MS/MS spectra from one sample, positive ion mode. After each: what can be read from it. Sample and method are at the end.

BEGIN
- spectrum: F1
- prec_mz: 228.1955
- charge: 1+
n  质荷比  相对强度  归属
1  55.054  146  C4H7+
2  67.054  328  C5H7+
3  69.070  218  C5H9+
4  71.049  70  C4H7O+
5  79.054  42  C6H7+
6  81.070  405  C6H9+
7  83.085  472  C6H11+
8  85.065  65  C5H9O+
9  91.054  51  C7H7+
10  93.070  134  C7H9+
11  95.085  1000  C7H11+
12  97.065  99  C6H9O+
13  97.101  317  C7H13+
14  99.080  44  C6H11O+
15  105.070  60  C8H9+
16  107.085  82  C8H11+
17  109.101  799  C8H13+
18  111.080  121  C7H11O+
19  111.117  50  C8H15+
20  119.085  178  C9H11+
21  121.101  69  C9H13+
22  123.080  53  C8H11O+
23  123.117  99  C9H15+
24  133.101  220  C10H13+ loss of C3H13NO2
25  135.117  76  C10H15+ loss of C3H11NO2
26  137.096  104
27  147.117  136  C11H15+ loss of C2H11NO2
28  149.132  77  C11H17+ loss of C2H9NO2
29  151.112  45  C10H15O+ loss of C3H11NO
30  151.148  127  C11H19+ loss of C2H7NO2
31  173.117  42
32  175.148  794  C13H19+ loss of 2 H2O + NH3
33  176.151  53
34  193.158  394  C13H21O+ loss of H2O + NH3
35  211.169  141  C13H23O2+ loss of NH3
36  228.196  165  precursor
END
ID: Composition C13H26NO2+; not identified further. tR 5.5 min.

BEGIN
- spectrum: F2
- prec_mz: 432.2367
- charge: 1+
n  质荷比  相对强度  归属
1  56.050  95  C3H6N+
2  74.060  417  C3H8NO+
3  81.070  44  C6H9+
4  102.055  326  C4H8NO2+
5  105.070  55  C8H9+
6  107.049  63  C7H7O+
7  107.085  43  C8H11+
8  119.085  91  C9H11+
9  120.065  1000  C4H10NO3+
10  161.132  63  C12H17+
11  199.148  51  C15H19+
12  209.132  145  C16H17+
13  211.148  42  C16H19+
14  225.163  162  C17H21+
15  227.143  185  C16H19O+
16  239.179  81  C18H23+
17  243.173  43  C17H23O+
18  249.163  198  C19H21+
19  251.179  45  C19H23+
20  253.158  56  C18H21O+
21  257.190  44  C18H25O+
22  267.174  540  C19H23O+
23  268.177  59
24  269.189  226  C19H25O+
25  285.184  968  C19H25O2+
26  286.188  127
27  295.168  108  C20H23O2+
28  313.179  297  C20H25O3+
29  331.190  83  C20H27O4+
30  356.185  63  C21H26NO4+ loss of C3H8O2
31  368.221  119  C23H30NO3+ loss of CH2O2 + H2O
32  386.232  107  C23H32NO4+ loss of CH2O2
33  396.216  129  C24H30NO4+ loss of 2 H2O
34  414.227  979  C24H32NO5+ loss of H2O
35  415.230  149
36  432.237  79  precursor
END
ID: Ion C24H34NO6+, likely [M+H]+ of C24H33NO6; structure open. tR 5.5 min.

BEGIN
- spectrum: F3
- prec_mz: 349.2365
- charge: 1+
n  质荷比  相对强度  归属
1  67.054  73  C5H7+
2  69.070  103  C5H9+
3  81.070  457  C6H9+
4  85.065  180  C5H9O+
5  93.070  76  C7H9+
6  95.049  247  C6H7O+
7  95.085  304  C7H11+
8  99.080  163  C6H11O+
9  107.085  134  C8H11+
10  109.101  345  C8H13+
11  119.085  77  C9H11+
12  121.101  125  C9H13+
13  123.044  406  C7H7O2+
14  133.101  65  C10H13+
15  135.117  126  C10H15+
16  141.054  308  C7H9O3+
17  143.085  69  C11H11+
18  157.101  66  C12H13+
19  159.080  69  C11H11O+
20  161.096  65  C11H13O+
21  175.111  75  C12H15O+
22  185.096  163  C13H13O+
23  191.179  85  C14H23+
24  203.106  207  C13H15O2+
25  209.189  272  C14H25O+
26  211.112  82
27  213.127  103
28  221.116  453  C13H17O3+
29  225.127  105
30  239.143  67
31  251.163  128  C15H23O3+ loss of C6H10O
32  285.221  81  C20H29O+ loss of CH2O2 + H2O
33  295.205  129  C21H27O+ loss of 3 H2O
34  313.215  292  C21H29O2+ loss of 2 H2O
35  331.226  358  C21H31O3+ loss of H2O
36  349.236  1000  precursor
END
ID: Composition C21H33O4+; not identified further. tR 5.5 min.

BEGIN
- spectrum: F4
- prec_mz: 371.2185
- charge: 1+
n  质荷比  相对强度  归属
1  138.055  22
2  163.036  381  C7H8NaO3+
3  164.039  15
4  231.171  235  C14H24NaO+
5  232.175  21
6  371.218  1000  precursor
END
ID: Ion C21H32NaO4+, likely [M+Na]+ of C21H32O4; structure open. tR 5.5 min.
Ranked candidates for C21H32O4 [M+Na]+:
ACTG toxin B, CC(C)=CCC=C(C)C1CCC(C)(O)C1CC1=C(O)CCC(O)C1=O 6%
CC(C)=CCCC(C)C1(O)CCC2(C)OC3=C(CC21)C(=O)C(O)CC3 6%
Tricycloalternarene I, CC(C)=CCCC(C)(O)C1CCC2(C)OC3=C(CC12)C(=O)C(O)CC3 4%
not listed 84%

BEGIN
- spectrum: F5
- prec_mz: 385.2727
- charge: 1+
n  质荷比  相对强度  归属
1  67.054  266  C5H7+
2  69.070  196  C5H9+
3  81.070  903  C6H9+
4  83.049  239  C5H7O+
5  93.070  689  C7H9+
6  95.085  957  C7H11+
7  105.070  367  C8H9+
8  107.085  1000  C8H11+
9  109.101  654  C8H13+
10  119.085  542  C9H11+
11  121.101  711  C9H13+
12  123.080  210  C8H11O+
13  123.117  318  C9H15+
14  133.101  377  C10H13+
15  135.117  563  C10H15+
16  145.101  339  C11H13+
17  147.116  433  C11H15+
18  149.096  179  C10H13O+
19  149.132  521  C11H17+
20  151.075  257  C9H11O2+
21  157.101  253  C12H13+
22  159.116  406  C12H15+
23  161.096  162  C11H13O+
24  161.132  301  C12H17+
25  163.148  276  C12H19+
26  171.116  199  C13H15+
27  173.132  240  C13H17+
28  185.132  354  C14H17+
29  201.127  208  C14H17O+
30  203.143  210  C14H19O+
31  213.127  231  C15H17O+
32  215.179  385  C16H23+
33  231.137  335  C15H19O2+
34  349.252  188  C25H33O+ loss of 2 H2O
35  367.262  371  C25H35O2+ loss of H2O
36  385.273  580  precursor
END
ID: Composition C25H37O3+; not identified further. Class: Prenol lipids. tR 5.5 min.

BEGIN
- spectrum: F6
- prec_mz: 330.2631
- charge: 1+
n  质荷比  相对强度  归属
1  67.054  209  C5H7+
2  71.085  452  C5H11+
3  79.054  97  C6H7+
4  81.070  220  C6H9+
5  83.085  196  C6H11+
6  93.070  127  C7H9+
7  95.049  148  C6H7O+
8  95.085  193  C7H11+
9  97.101  406  C7H13+
10  99.080  619  C6H11O+
11  105.070  134  C8H9+
12  107.085  237  C8H11+
13  109.101  577  C8H13+
14  119.085  170  C9H11+
15  123.044  139  C7H7O2+
16  125.096  614  C8H13O+
17  133.101  169  C10H13+
18  135.117  119  C10H15+
19  141.054  120  C7H9O3+
20  145.101  119  C11H13+
21  147.117  165  C11H15+
22  151.111  292  C10H15O+
23  159.116  142  C12H15+
24  161.132  276  C12H17+
25  163.111  158  C11H15O+
26  171.101  131  C9H15O3+
27  179.143  268  C12H19O+
28  189.112  1000  C9H17O4+
29  189.163  134
30  259.205  98  C18H27O+ loss of H9NO3
31  267.174  139
32  277.216  814  C18H29O2+ loss of 2 H2O + NH3
33  285.184  367
34  295.227  227  C18H31O3+ loss of H2O + NH3
35  311.200  163
36  313.179  99
END
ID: Ion C18H36NO4+, likely [M+NH4]+ of C18H32O4; structure open. Class: Fatty Acyls. tR 5.5 min.

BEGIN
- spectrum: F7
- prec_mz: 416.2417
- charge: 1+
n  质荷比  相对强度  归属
1  56.050  107  C3H6N+
2  74.060  257  C3H8NO+
3  81.070  148  C6H9+
4  84.044  112  C4H6NO+
5  102.055  360  C4H8NO2+
6  105.070  120  C8H9+
7  119.085  1000  C9H11+
8  120.065  616  C4H10NO3+
9  120.089  223
10  135.044  412  C8H7O2+
11  148.075  140  C9H10NO+
12  152.034  150  C7H6NO3+
13  157.101  151  C12H13+
14  159.116  162  C12H15+
15  161.132  148  C12H17+
16  171.116  93  C13H15+
17  173.132  171  C13H17+
18  188.055  296  C7H10NO5+
19  195.117  91  C15H15+
20  197.132  205  C15H17+
21  199.148  134  C15H19+
22  210.112  120  C11H16NO3+
23  211.148  99  C16H19+
24  213.163  317  C16H21+
25  229.195  163  C17H25+
26  251.179  302  C19H23+
27  253.195  206  C19H25+
28  269.189  218  C19H25O+
29  271.205  783  C19H27O+
30  272.209  97
31  279.174  152  C20H23O+
32  297.184  168  C20H25O2+
33  352.226  103  C23H30NO2+ loss of CH2O2 + H2O
34  370.237  152  C23H32NO3+ loss of CH2O2
35  398.231  342  C24H32NO4+ loss of H2O
36  416.243  365  precursor
END
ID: Ion C24H34NO5+, likely [M+H]+ of C24H33NO5; structure open. tR 5.5 min.

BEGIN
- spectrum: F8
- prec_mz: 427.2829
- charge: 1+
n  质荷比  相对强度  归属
1  67.054  119  C5H7+
2  81.070  136  C6H9+
3  85.065  390  C5H9O+
4  93.070  103  C7H9+
5  95.049  95  C6H7O+
6  95.085  127  C7H11+
7  105.070  88  C8H9+
8  107.085  101  C8H11+
9  109.101  98  C8H13+
10  113.060  312  C6H9O2+
11  119.085  92  C9H11+
12  121.065  145  C8H9O+
13  123.080  96  C8H11O+
14  133.101  89  C10H13+
15  143.085  92  C11H11+
16  145.101  89  C11H13+
17  157.101  184  C12H13+
18  159.117  94  C12H15+
19  179.106  130  C11H15O2+
20  201.163  131  C15H21+
21  209.132  102  C16H17+
22  229.158  157  C16H21O+
23  249.163  395  C19H21+
24  267.174  1000  C19H23O+
25  268.177  121
26  279.210  180  C21H27+
27  285.184  258  C19H25O2+
28  295.205  94  C21H27O+
29  297.220  125  C21H29O+
30  351.230  91  C24H31O2+ loss of C3H8O2
31  385.272  92  C25H37O3+ loss of C2H2O
32  391.262  304  C27H35O2+ loss of 2 H2O
33  409.273  828  C27H37O3+ loss of H2O
34  410.193  142
35  410.276  173
36  427.284  690  precursor
END
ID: Composition C27H39O4+; not identified further. Class: Steroids and steroid derivatives. tR 5.5 min.

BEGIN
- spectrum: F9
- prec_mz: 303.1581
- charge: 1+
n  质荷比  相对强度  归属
1  67.054  22  C5H7+
2  69.070  23  C5H9+
3  79.054  14  C6H7+
4  81.070  28  C6H9+
5  93.070  35  C7H9+
6  95.085  16  C7H11+
7  105.070  14  C8H9+
8  107.085  20  C8H11+
9  109.101  29  C8H13+
10  113.059  29  C6H9O2+
11  133.101  29  C10H13+
12  135.117  31  C10H15+
13  149.096  17  C10H13O+
14  153.018  30  C7H5O4+
15  153.054  25  C8H9O3+
16  155.033  33  C7H7O4+
17  159.117  13  C12H15+
18  163.111  93  C11H15O+
19  181.049  205  C9H9O4+
20  189.091  18  C12H13O2+
21  195.065  15  C10H11O4+
22  197.132  11  C15H17+
23  207.065  25  C11H11O4+ loss of C7H12
24  221.081  15  C12H13O4+ loss of C6H10
25  225.127  28  C16H17O+ loss of C2H6O3
26  233.081  12  C13H13O4+ loss of C5H10
27  234.088  31  C13H14O4+•
28  235.094  16
29  247.096  26  C14H15O4+ loss of C4H8
30  248.104  259  C14H16O4+•
31  249.108  26
32  253.122  17  C17H17O2+ loss of CH6O2
33  257.153  16  C17H21O2+ loss of CH2O2
34  259.169  25  C17H23O2+ loss of CO2
35  285.148  12  C18H21O3+ loss of H2O
36  303.158  1000  precursor
END
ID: Composition C18H23O4+; not identified further. tR 5.6 min.

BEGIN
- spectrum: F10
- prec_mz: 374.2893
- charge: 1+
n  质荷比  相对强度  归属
1  67.054  41  C5H7+
2  69.070  47  C5H9+
3  74.024  210  C2H4NO2+
4  81.070  72  C6H9+
5  83.085  43  C6H11+
6  93.070  35
7  95.049  41  C6H7O+
8  95.085  104  C7H11+
9  107.085  43  C8H11+
10  109.101  50  C8H13+
11  121.101  69  C9H13+
12  123.044  55  C7H7O2+
13  135.117  51  C10H15+
14  203.143  32
15  233.226  32
16  250.252  487  C17H32N+
17  251.257  45
18  268.263  420  C17H34NO+
19  269.266  45
20  296.258  316  C18H34NO2+ loss of C2H6O3
21  297.185  33
22  297.261  37
23  314.268  1000  C18H36NO3+ loss of C2H4O2
24  315.272  99
25  329.210  57
26  356.080  48
27  357.205  59
28  374.290  69  precursor
END
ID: Ion C20H40NO5+, likely [M+H]+ of C20H39NO5; structure open. Class: Carboxylic acids and derivatives. tR 5.6 min.
Ranked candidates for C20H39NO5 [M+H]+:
CCCCCCCCCCCCCC(CC(O)C(N)C(=O)O)OC(C)=O (in silico) 12%
not listed 88%

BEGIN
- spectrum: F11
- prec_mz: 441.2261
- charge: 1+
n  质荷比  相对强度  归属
1  109.101  34
2  159.080  87  C11H11O+
3  161.096  42  C11H13O+
4  187.075  128  C12H11O2+
5  189.091  36
6  203.106  73  C13H15O2+
7  205.085  83  C12H13O3+
8  215.070  149  C13H11O3+
9  231.101  50  C14H15O3+
10  233.080  118  C13H13O4+
11  249.111  119  C14H17O4+
12  259.096  108  C15H15O4+
13  277.106  1000  C15H17O5+
14  278.110  99
15  441.226  994  precursor
END
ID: Composition C26H33O6+; not identified further. tR 5.6 min.

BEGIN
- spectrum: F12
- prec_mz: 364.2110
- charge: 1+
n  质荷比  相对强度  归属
1  197.044  34
2  246.088  39
3  257.153  45  C17H21O2+
4  301.142  130  C18H21O4+ loss of C2H9NO
5  319.153  1000  C18H23O5+ loss of C2H7N
6  320.156  126
END
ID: Tentative composition C20H30NO5+. tR 5.6 min.

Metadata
Organism or sample type: Alternaria
Acquired on: Q Exactive
Sample: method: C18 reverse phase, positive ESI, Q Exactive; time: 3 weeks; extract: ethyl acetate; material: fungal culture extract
Project: Chemical and Genetic Fungal Diversity
Keywords: LCMS, ALTERNARIA
Repository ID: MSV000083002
